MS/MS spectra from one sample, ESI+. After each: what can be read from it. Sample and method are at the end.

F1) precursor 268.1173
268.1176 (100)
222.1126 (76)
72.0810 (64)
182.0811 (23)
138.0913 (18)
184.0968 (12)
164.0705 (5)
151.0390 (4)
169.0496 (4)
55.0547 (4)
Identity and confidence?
Likely formula C13H17NO5 ([M+H]+, ion C13H18NO5+). Likely class: Carboxylic acids and derivatives. Retention 3.4 min.
Possible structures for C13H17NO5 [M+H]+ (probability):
CC(=NC(C(=O)O)C(C)C)c1c(O)cc(C)oc1=O (in silico) (0.23)
something else (0.77)
Peaks:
55.0547: C4H7+
72.0810: C4H10N+
138.0913: C8H12NO+
151.0390: C8H7O3+
164.0705: C9H10NO2+
169.0496: C8H9O4+ (C5H9NO lost)
182.0811: C9H12NO3+ (C4H6O2 lost)
184.0968: C9H14NO3+ (C4H4O2 lost)
222.1126: C12H16NO3+ (CH2O2 lost)
268.1176: C13H18NO5+ precursor

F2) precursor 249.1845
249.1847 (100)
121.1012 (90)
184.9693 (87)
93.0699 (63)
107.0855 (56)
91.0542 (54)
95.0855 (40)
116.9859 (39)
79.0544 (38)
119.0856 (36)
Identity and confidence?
The ion is C16H25O2+. Retention 4.5 min.
Peaks:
79.0544: C6H7+
91.0542: C7H7+
93.0699: C7H9+
95.0855: C7H11+
107.0855: C8H11+
119.0856: C9H11+
121.1012: C9H13+
249.1847: C16H25O2+ precursor

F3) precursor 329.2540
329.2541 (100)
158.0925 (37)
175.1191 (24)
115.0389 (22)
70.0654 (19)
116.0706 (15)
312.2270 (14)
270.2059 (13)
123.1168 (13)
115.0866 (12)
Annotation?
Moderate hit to C10:0 N-Acyl Arginine, CCCCCCCCCC(=O)NC(CCCN=C(N)N)C(=O)O; C16H32N4O3 as [M+H]+. The formula is firmer than the structure. Retention 4.7 min.
Peaks:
70.0654: C4H8N+
115.0866: C5H11N2O+
116.0706: C5H10NO2+
158.0925: C6H12N3O2+
175.1191: C6H15N4O2+
270.2059: C15H28NO3+ (CH5N3 lost)
312.2270: C16H30N3O3+ (NH3 lost)
329.2541: C16H33N4O3+ precursor

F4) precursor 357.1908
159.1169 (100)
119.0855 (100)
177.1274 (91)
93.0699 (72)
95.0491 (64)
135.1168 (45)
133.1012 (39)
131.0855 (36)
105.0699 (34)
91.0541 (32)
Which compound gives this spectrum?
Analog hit: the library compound | CC1=C(CCC(C)OC2OC(CO)C(O)C(O)C2O)C(C)(C)CC(=O)C1 | [M+H]+ | delta -16.0313 | -CH4. So [M+H]+ of C18H28O7. The link is tentative. Retention 4.8 min.
Peaks:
91.0541: C7H7+
93.0699: C7H9+
95.0491: C6H7O+
105.0699: C8H9+
119.0855: C9H11+
131.0855: C10H11+
135.1168: C10H15+
159.1169: C12H15+
177.1274: C12H17O+

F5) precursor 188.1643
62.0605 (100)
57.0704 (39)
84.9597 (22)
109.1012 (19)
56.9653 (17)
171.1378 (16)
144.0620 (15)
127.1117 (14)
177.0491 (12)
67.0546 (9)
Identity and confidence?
Likely formula C10H21NO2 ([M+H]+, ion C10H22NO2+). Retention 3.9 min.
Possible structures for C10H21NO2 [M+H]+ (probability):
NAE 8:0, CCCCCCCC(=O)NCCO (0.35)
something else (0.65)
Peaks:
57.0704: C4H9+
62.0605: C2H8NO+
67.0546: C5H7+
109.1012: C8H13+ (C2H9NO2 lost)
127.1117: C8H15O+ (C2H7NO lost)
171.1378: C10H19O2+ (NH3 lost)

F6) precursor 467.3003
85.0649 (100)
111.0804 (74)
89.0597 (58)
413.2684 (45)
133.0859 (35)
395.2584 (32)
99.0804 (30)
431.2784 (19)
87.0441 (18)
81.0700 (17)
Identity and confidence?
Likely formula C26H42O7 ([M+H]+, ion C26H43O7+). Retention 4.1 min.
Peaks:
81.0700: C6H9+
85.0649: C5H9O+
87.0441: C4H7O2+
99.0804: C6H11O+
111.0804: C7H11O+
395.2584: C26H35O3+ (H8O4 lost)
413.2684: C26H37O4+ (3 H2O lost)
431.2784: C26H39O5+ (2 H2O lost)

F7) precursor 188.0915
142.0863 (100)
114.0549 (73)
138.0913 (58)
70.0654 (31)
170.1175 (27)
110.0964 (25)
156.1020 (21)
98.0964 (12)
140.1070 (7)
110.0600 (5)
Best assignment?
Likely formula C8H13NO4 ([M+H]+, ion C8H14NO4+). Likely class: Carboxylic acids and derivatives. Retention 2.5 min.
Peaks:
70.0654: C4H8N+
98.0964: C6H12N+ (C2H2O4 lost)
110.0600: C6H8NO+ (C2H6O3 lost)
110.0964: C7H12N+ (CH2O4 lost)
114.0549: C5H8NO2+ (C3H6O2 lost)
142.0863: C7H12NO2+ (CH2O2 lost)

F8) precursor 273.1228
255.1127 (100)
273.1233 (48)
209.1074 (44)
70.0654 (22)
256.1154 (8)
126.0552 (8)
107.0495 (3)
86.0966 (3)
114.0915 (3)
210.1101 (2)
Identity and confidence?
Likely formula C15H16N2O3 ([M+H]+, ion C15H17N2O3+). Likely class: Carboxylic acids and derivatives. Retention 2.5 min.
Peaks:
70.0654: C4H8N+
126.0552: C6H8NO2+
209.1074: C14H13N2+ (CH2O2 + H2O lost)
255.1127: C15H15N2O2+ (H2O lost)
273.1233: C15H17N2O3+ precursor

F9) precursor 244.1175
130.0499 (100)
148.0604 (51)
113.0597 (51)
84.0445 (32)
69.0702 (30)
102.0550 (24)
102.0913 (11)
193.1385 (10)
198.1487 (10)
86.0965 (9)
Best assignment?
Likely formula C11H17NO5 ([M+H]+, ion C11H18NO5+). Likely class: Carboxylic acids and derivatives. Retention 2.5 min.
Peaks:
69.0702: C5H9+
84.0445: C4H6NO+
86.0965: C5H12N+
102.0550: C4H8NO2+
102.0913: C5H12NO+
113.0597: C6H9O2+
130.0499: C5H8NO3+
148.0604: C5H10NO4+ (C6H8O lost)

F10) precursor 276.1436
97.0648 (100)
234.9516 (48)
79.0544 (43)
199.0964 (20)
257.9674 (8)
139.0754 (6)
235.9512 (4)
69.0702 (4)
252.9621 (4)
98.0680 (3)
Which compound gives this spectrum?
Likely formula C12H18O6 ([M+NH4]+, ion C12H22NO6+). Likely class: Carboxylic acids and derivatives. Retention 4.0 min.
Possible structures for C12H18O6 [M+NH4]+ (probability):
(3,4-diacetyloxycyclohexyl) acetate, CC(=O)OC1CCC(OC(C)=O)C(OC(C)=O)C1 (0.06)
(2,3-diacetyloxycyclohexyl) acetate, CC(=O)OC1CCCC(OC(C)=O)C1OC(C)=O (0.05)
[(2R,3S)-2,3-diacetyloxyhex-5-enyl] acetate, C=CCC(OC(C)=O)C(COC(C)=O)OC(C)=O (0.04)
2,2-bis(acetyloxymethyl)but-3-enyl acetate, C=CC(COC(C)=O)(COC(C)=O)COC(C)=O (0.03)
2,3-bis(acetyloxymethyl)but-3-enyl acetate, C=C(COC(C)=O)C(COC(C)=O)COC(C)=O (0.03)
something else (0.79)
Peaks:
69.0702: C5H9+
79.0544: C6H7+
97.0648: C6H9O+
139.0754: C8H11O2+
199.0964: C10H15O4+ (C2H7NO2 lost)

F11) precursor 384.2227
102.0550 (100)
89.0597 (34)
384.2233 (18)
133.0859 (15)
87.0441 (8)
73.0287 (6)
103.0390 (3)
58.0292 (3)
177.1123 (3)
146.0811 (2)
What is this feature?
Likely formula C16H33NO9 ([M+H]+, ion C16H34NO9+). Likely class: Carboxylic acids and derivatives. Retention 2.4 min.
Possible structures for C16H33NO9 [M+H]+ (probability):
CNC(=O)OCCOCCOCCOCCOCCOCCOCCO (0.24)
NC(=O)COCCOCCOCCOCCOCCOCCOCCO (in silico) (0.12)
something else (0.64)
Peaks:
73.0287: C3H5O2+
87.0441: C4H7O2+
89.0597: C4H9O2+
102.0550: C4H8NO2+
384.2233: C16H34NO9+ precursor

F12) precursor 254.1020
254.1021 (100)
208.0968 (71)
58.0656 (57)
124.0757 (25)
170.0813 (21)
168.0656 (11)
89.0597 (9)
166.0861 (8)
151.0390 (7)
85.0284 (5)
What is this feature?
Likely formula C12H15NO5 ([M+H]+, ion C12H16NO5+). Likely class: Carboxylic acids and derivatives. Retention 3.1 min.
Possible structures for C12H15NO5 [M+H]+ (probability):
CCC(N=C(C)c1c(O)cc(C)oc1=O)C(=O)O (in silico) (0.17)
COC(=O)C(C)N=C(C)c1c(O)cc(C)oc1=O (0.04)
CC(=NC(C)(C)C(=O)O)c1c(O)cc(C)oc1=O (in silico) (0.03)
something else (0.76)
Peaks:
58.0656: C3H8N+
85.0284: C4H5O2+
89.0597: C4H9O2+
124.0757: C7H10NO+
151.0390: C8H7O3+
166.0861: C9H12NO2+ (C3H4O3 lost)
168.0656: C8H10NO3+ (C4H6O2 lost)
170.0813: C8H12NO3+ (C4H4O2 lost)
208.0968: C11H14NO3+ (CH2O2 lost)
254.1021: C12H16NO5+ precursor

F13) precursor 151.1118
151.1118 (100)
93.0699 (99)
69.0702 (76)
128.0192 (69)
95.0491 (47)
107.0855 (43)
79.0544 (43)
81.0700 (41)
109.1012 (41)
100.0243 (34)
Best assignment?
The ion is C10H15O+. Retention 4.4 min.
Peaks:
69.0702: C5H9+ (C5H6O lost)
79.0544: C6H7+ (C4H8O lost)
81.0700: C6H9+ (C4H6O lost)
93.0699: C7H9+ (C3H6O lost)
95.0491: C6H7O+ (C4H8 lost)
107.0855: C8H11+ (C2H4O lost)
109.1012: C8H13+ (C2H2O lost)
151.1118: C10H15O+ precursor

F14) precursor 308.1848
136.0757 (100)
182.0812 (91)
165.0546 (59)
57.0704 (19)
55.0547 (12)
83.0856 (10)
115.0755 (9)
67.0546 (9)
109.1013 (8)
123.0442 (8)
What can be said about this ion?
[M+H]+ of C17H25NO4. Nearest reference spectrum Tyr-C8:0, CCCCCCCC(=O)NC(Cc1ccc(O)cc1)C(=O)O; the fit is partial, so an isomer is as likely. (Organic acids and derivatives / Carboxylic acids and derivatives). Retention 4.5 min.
Peaks:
57.0704: C4H9+
67.0546: C5H7+
109.1013: C8H13+
123.0442: C7H7O2+
136.0757: C8H10NO+
165.0546: C9H9O3+
182.0812: C9H12NO3+

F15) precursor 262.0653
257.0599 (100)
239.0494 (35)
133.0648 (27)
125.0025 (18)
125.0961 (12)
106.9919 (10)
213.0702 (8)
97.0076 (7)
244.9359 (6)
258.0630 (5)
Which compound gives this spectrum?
No confident match or formula. Retention 4.1 min.

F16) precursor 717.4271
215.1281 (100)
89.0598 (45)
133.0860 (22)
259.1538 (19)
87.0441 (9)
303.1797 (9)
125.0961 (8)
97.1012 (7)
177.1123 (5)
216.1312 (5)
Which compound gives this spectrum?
The ion is C33H65O16+. Retention 4.2 min.
Peaks:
87.0441: C4H7O2+
89.0598: C4H9O2+
97.1012: C7H13+
125.0961: C8H13O+
177.1123: C8H17O4+
215.1281: C11H19O4+
259.1538: C13H23O5+
303.1797: C15H27O6+

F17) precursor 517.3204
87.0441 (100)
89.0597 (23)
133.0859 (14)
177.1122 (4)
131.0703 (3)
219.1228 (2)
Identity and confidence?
The ion is C23H49O12+. Likely class: Organooxygen compounds. Retention 3.2 min.
Peaks:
87.0441: C4H7O2+
89.0597: C4H9O2+

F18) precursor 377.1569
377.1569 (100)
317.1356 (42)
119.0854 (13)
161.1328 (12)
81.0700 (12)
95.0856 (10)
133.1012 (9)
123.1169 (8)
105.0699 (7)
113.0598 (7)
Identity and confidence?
Likely formula C18H26O7 ([M+Na]+, ion C18H26NaO7+). Retention 4.5 min.
Possible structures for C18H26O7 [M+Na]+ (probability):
CC(=O)OCC(OC(C)=O)C(OC(C)=O)C1CC(C)=C(C)CC1C=O (0.33)
COC(=O)C=CCCCCC1C(OC(C)=O)CC(OC(C)=O)C1C=O (0.03)
COC(=O)CC=C(C)C(C)C1C=CC(OC(C)=O)C(COC(C)=O)O1 (0.03)
something else (0.61)
Peaks:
81.0700: C6H9+
95.0856: C7H11+
105.0699: C8H9+
113.0598: C6H9O2+
119.0854: C9H11+
123.1169: C9H15+
161.1328: C12H17+
317.1356: C16H22NaO5+ (C2H4O2 lost)
377.1569: C18H26NaO7+ precursor

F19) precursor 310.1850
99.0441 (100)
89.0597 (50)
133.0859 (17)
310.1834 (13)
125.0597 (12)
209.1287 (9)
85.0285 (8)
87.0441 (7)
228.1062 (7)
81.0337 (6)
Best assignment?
Likely formula C13H24O7 ([M+NH4]+, ion C13H28NO7+). Retention 2.4 min.
Possible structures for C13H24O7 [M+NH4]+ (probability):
CC(=O)CCC(=O)OCCOCCOCCOCCO (in silico) (0.08)
1,4,7,10,13,16-hexaoxacyclooctadecane-2-carbaldehyde, O=CC1COCCOCCOCCOCCOCCO1 (0.03)
something else (0.89)
Peaks:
81.0337: C5H5O+
85.0285: C4H5O2+
87.0441: C4H7O2+
89.0597: C4H9O2+
99.0441: C5H7O2+
125.0597: C7H9O2+
310.1834: C13H28NO7+ precursor

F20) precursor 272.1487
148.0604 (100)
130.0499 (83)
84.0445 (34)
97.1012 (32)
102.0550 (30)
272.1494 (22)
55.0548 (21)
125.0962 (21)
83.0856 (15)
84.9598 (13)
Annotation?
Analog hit: 3-hydroxylauroyl glutamic acid | CCCCCCCCCC(O)CC(=O)NC(CCC(=O)O)C(=O)O | [M+H-H2O]+ | delta -56.0626 | -C4H8. Ion formula C13H22NO5+. The link is tentative. Retention 3.5 min.
Peaks:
55.0548: C4H7+
83.0856: C6H11+
84.0445: C4H6NO+
97.1012: C7H13+
102.0550: C4H8NO2+
125.0962: C8H13O+
130.0499: C5H8NO3+
148.0604: C5H10NO4+
272.1494: C13H22NO5+ precursor

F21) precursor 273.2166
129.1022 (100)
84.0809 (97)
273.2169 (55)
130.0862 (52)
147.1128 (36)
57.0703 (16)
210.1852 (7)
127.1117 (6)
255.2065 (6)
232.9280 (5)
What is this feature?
[M+H]+, C14H28N2O3, CCCCCCCC(=O)NC(CCCCN)C(=O)O, Lys-C8:0 [level 2]. Retention 3.4 min.
Peaks:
57.0703: C4H9+ (*CCCC)
84.0809: C5H10N+
127.1117: C8H15O+ (*C(=O)CCCCCCC)
129.1022: C6H13N2O+
130.0862: C6H12NO2+ (*C(CCCCN)C(=O)O)
147.1128: C6H15N2O2+ (*NC(CCCCN)C(=O)O)
210.1852: C13H24NO+ (CH5NO2 lost)
255.2065: C14H27N2O2+ (H2O lost)
273.2169: C14H29N2O3+ precursor

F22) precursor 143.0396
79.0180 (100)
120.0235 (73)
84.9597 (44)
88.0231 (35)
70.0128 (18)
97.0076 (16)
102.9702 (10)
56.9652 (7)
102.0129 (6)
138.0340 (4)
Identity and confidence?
No confident match or formula. Retention 4.0 min.

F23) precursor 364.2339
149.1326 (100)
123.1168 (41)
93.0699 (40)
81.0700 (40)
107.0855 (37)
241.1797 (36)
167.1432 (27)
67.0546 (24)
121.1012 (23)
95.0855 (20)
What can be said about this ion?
Likely formula C17H30O7 ([M+NH4]+, ion C17H34NO7+). Retention 4.9 min.
Peaks:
67.0546: C5H7+
81.0700: C6H9+
93.0699: C7H9+
95.0855: C7H11+
107.0855: C8H11+
121.1012: C9H13+
123.1168: C9H15+
149.1326: C11H17+
167.1432: C11H19O+
241.1797: C14H25O3+

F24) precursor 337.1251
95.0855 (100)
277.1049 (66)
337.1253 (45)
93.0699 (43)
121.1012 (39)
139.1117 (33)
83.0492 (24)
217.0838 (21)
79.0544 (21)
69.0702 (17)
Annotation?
Likely formula C15H22O7 ([M+Na]+, ion C15H22NaO7+). Retention 4.0 min.
Peaks:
69.0702: C5H9+
79.0544: C6H7+
83.0492: C5H7O+
93.0699: C7H9+
95.0855: C7H11+
121.1012: C9H13+
139.1117: C9H15O+
217.0838: C11H14NaO3+
277.1049: C13H18NaO5+ (C2H4O2 lost)
337.1253: C15H22NaO7+ precursor

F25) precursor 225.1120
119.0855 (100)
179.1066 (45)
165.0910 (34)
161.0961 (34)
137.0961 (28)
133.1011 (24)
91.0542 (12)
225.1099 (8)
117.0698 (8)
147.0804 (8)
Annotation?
Likely formula C12H16O4 ([M+H]+, ion C12H17O4+). Retention 2.7 min.
Peaks:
91.0542: C7H7+
117.0698: C9H9+
119.0855: C9H11+
137.0961: C9H13O+ (C3H4O3 lost)
147.0804: C10H11O+ (C2H6O3 lost)
161.0961: C11H13O+ (CH2O2 + H2O lost)
165.0910: C10H13O2+ (C2H4O2 lost)
179.1066: C11H15O2+ (CH2O2 lost)
225.1099: C12H17O4+ precursor

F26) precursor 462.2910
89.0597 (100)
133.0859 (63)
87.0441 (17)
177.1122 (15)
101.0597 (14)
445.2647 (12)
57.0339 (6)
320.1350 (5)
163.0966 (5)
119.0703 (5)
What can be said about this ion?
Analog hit: undecaethylene glycol | OCCOCCOCCOCCOCCOCCOCCOCCOCCOCCOCCO | [M+NH4]+ | delta -58.0419 | -C3H6O. So [M+NH4]+ of C19H40O11. The formula is firmer than the structure. Retention 2.5 min.
Peaks:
87.0441: C4H7O2+
89.0597: C4H9O2+
119.0703: C5H11O3+
163.0966: C7H15O4+
177.1122: C8H17O4+
445.2647: C19H41O11+ (NH3 lost)

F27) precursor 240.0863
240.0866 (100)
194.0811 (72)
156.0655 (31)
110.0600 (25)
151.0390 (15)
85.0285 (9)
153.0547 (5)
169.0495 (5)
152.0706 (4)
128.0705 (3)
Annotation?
Likely formula C11H13NO5 ([M+H]+, ion C11H14NO5+). Likely class: Carboxylic acids and derivatives. Retention 2.6 min.
Possible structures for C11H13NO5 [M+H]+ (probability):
CC(=NC(C)C(=O)O)c1c(O)cc(C)oc1=O (in silico) (0.19)
CC(=NCCC(=O)O)c1c(O)cc(C)oc1=O (0.08)
COC(=O)CN=C(C)c1c(O)cc(C)oc1=O (0.07)
something else (0.66)
Peaks:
85.0285: C4H5O2+
110.0600: C6H8NO+
128.0705: C6H10NO2+
151.0390: C8H7O3+ (C3H7NO2 lost)
152.0706: C8H10NO2+ (C3H4O3 lost)
153.0547: C8H9O3+ (C3H5NO2 lost)
156.0655: C7H10NO3+ (C4H4O2 lost)
169.0495: C8H9O4+ (C3H5NO lost)
194.0811: C10H12NO3+ (CH2O2 lost)
240.0866: C11H14NO5+ precursor

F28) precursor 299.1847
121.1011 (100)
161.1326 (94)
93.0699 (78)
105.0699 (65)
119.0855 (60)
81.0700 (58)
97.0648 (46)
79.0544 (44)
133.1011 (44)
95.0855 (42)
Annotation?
Likely formula C16H26O5 ([M+H]+, ion C16H27O5+). Retention 4.8 min.
Peaks:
79.0544: C6H7+
81.0700: C6H9+
93.0699: C7H9+
95.0855: C7H11+
97.0648: C6H9O+
105.0699: C8H9+
119.0855: C9H11+
121.1011: C9H13+
161.1326: C12H17+

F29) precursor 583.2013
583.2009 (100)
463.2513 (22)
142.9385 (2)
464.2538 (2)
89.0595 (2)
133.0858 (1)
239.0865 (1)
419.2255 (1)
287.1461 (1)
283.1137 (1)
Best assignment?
No confident match or formula. Retention 2.6 min.

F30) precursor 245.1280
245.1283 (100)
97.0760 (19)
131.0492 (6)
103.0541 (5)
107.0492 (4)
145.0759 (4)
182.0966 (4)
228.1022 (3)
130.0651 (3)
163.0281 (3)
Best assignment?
The ion is C14H17N2O2+. Retention 2.6 min.
Peaks:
97.0760: C5H9N2+
103.0541: C8H7+
107.0492: C7H7O+
130.0651: C9H8N+
131.0492: C9H7O+
145.0759: C9H9N2+
182.0966: C13H12N+ (CH5NO2 lost)
228.1022: C14H14NO2+ (NH3 lost)
245.1283: C14H17N2O2+ precursor

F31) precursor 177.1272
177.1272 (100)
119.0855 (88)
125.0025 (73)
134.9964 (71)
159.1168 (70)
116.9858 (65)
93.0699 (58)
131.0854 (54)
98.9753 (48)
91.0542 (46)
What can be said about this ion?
The ion is C12H17O+. Retention 4.8 min.
Peaks:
91.0542: C7H7+ (C5H10O lost)
93.0699: C7H9+ (C5H8O lost)
119.0855: C9H11+ (C3H6O lost)
131.0854: C10H11+ (C2H6O lost)
159.1168: C12H15+ (H2O lost)
177.1272: C12H17O+ precursor

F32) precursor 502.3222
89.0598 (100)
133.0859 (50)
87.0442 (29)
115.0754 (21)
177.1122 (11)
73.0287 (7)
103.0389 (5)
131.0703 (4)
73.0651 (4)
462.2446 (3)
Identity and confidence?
The ion is C22H48NO11+. Retention 3.2 min.
Possible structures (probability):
NCCOCCOCCOCCOCCOCCOCCOCCOCCOCCOCCO as [M+H]+ (0.14)
C=COCCOCCOCCOCCOCCOCCOCCOCCOCCOCCO as [M+NH4]+ (0.14)
1,4,7,10,13,16,19,22,25,28,31-undecaoxacyclotritriacontane, C1COCCOCCOCCOCCOCCOCCOCCOCCOCCOCCO1 as [M+NH4]+ (0.06)
CC(C)(C)OC(=O)COCCOCCOCCOCCOCCOCCOCCOCCO as [M+NH4]+ (0.03)
something else (0.63)
Peaks:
73.0287: C3H5O2+
87.0442: C4H7O2+
89.0598: C4H9O2+
103.0389: C4H7O3+
115.0754: C6H11O2+
131.0703: C6H11O3+
177.1122: C8H17O4+

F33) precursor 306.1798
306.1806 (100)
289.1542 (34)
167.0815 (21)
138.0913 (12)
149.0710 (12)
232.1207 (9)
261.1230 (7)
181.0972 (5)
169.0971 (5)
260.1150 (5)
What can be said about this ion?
Best ion formula, uncertain: C16H24N3O3+. Retention 3.0 min.
Peaks:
138.0913: C8H12NO+
149.0710: C8H9N2O+
167.0815: C8H11N2O2+
169.0971: C8H13N2O2+
181.0972: C9H13N2O2+
232.1207: C13H16N2O2+•
260.1150: C14H16N2O3+•
261.1230: C14H17N2O3+ (C2H7N lost)
289.1542: C16H21N2O3+ (NH3 lost)
306.1806: C16H24N3O3+ precursor

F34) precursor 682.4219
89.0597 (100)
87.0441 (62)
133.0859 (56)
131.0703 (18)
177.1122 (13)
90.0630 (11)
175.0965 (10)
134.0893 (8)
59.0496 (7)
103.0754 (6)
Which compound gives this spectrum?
Likely formula C29H60O16 ([M+NH4]+, ion C29H64NO16+). Retention 3.2 min.
Peaks:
59.0496: C3H7O+
87.0441: C4H7O2+
89.0597: C4H9O2+
103.0754: C5H11O2+
131.0703: C6H11O3+
175.0965: C8H15O4+
177.1122: C8H17O4+

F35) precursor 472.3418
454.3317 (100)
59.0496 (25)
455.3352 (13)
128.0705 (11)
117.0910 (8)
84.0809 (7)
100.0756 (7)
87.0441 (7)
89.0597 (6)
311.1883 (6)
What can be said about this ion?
Best ion formula, uncertain: C29H46NO4+. Retention 4.9 min.
Peaks:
59.0496: C3H7O+
84.0809: C5H10N+
87.0441: C4H7O2+
100.0756: C5H10NO+
117.0910: C6H13O2+
128.0705: C6H10NO2+
454.3317: C29H44NO3+ (H2O lost)

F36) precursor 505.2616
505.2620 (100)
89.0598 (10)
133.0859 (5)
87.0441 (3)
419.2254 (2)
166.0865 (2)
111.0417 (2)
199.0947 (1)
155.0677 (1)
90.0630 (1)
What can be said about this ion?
Likely formula C22H42O11 ([M+Na]+, ion C22H42NaO11+). Retention 3.4 min.
Peaks:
87.0441: C4H7O2+
89.0598: C4H9O2+
111.0417: C4H8NaO2+
155.0677: C6H12NaO3+
199.0947: C8H16NaO4+
419.2254: C18H36NaO9+ (C4H6O2 lost)
505.2620: C22H42NaO11+ precursor

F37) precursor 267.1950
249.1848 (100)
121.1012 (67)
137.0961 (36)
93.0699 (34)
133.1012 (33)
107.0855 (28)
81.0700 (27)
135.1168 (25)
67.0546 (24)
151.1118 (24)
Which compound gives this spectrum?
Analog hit: FA 18:2;O3 | [M+H-2H2O]+ | delta -26.0157 | -C2H2. Ion formula C16H27O3+. Treat the relationship as a lead only. Retention 4.5 min.
Peaks:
67.0546: C5H7+
81.0700: C6H9+
93.0699: C7H9+
107.0855: C8H11+
121.1012: C9H13+
135.1168: C10H15+
137.0961: C9H13O+
151.1118: C10H15O+
249.1848: C16H25O2+ (H2O lost)

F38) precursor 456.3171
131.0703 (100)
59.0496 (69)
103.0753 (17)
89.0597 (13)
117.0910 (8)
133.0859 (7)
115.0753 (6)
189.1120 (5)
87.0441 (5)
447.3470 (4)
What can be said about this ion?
Likely formula C21H42O9 ([M+NH4]+, ion C21H46NO9+). Retention 4.3 min.
Possible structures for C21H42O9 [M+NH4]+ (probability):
CC(O)COC(C)COC(C)COC(C)COC(C)COC(C)COC(C)C(=O)O (in silico) (0.15)
CC(O)COC(C)COC(C)COC(C)COC(C)COC(C)COCCC(=O)O (0.05)
something else (0.80)
Peaks:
59.0496: C3H7O+
87.0441: C4H7O2+
89.0597: C4H9O2+
103.0753: C5H11O2+
115.0753: C6H11O2+
117.0910: C6H13O2+
131.0703: C6H11O3+
189.1120: C9H17O4+

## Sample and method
Sample origin: Homo sapiens
Acquired on: Q Exactive
Study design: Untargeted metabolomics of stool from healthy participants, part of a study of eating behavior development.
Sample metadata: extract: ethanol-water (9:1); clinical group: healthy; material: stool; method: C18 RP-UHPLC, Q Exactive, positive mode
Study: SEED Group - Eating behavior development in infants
Keywords: Metabolomics
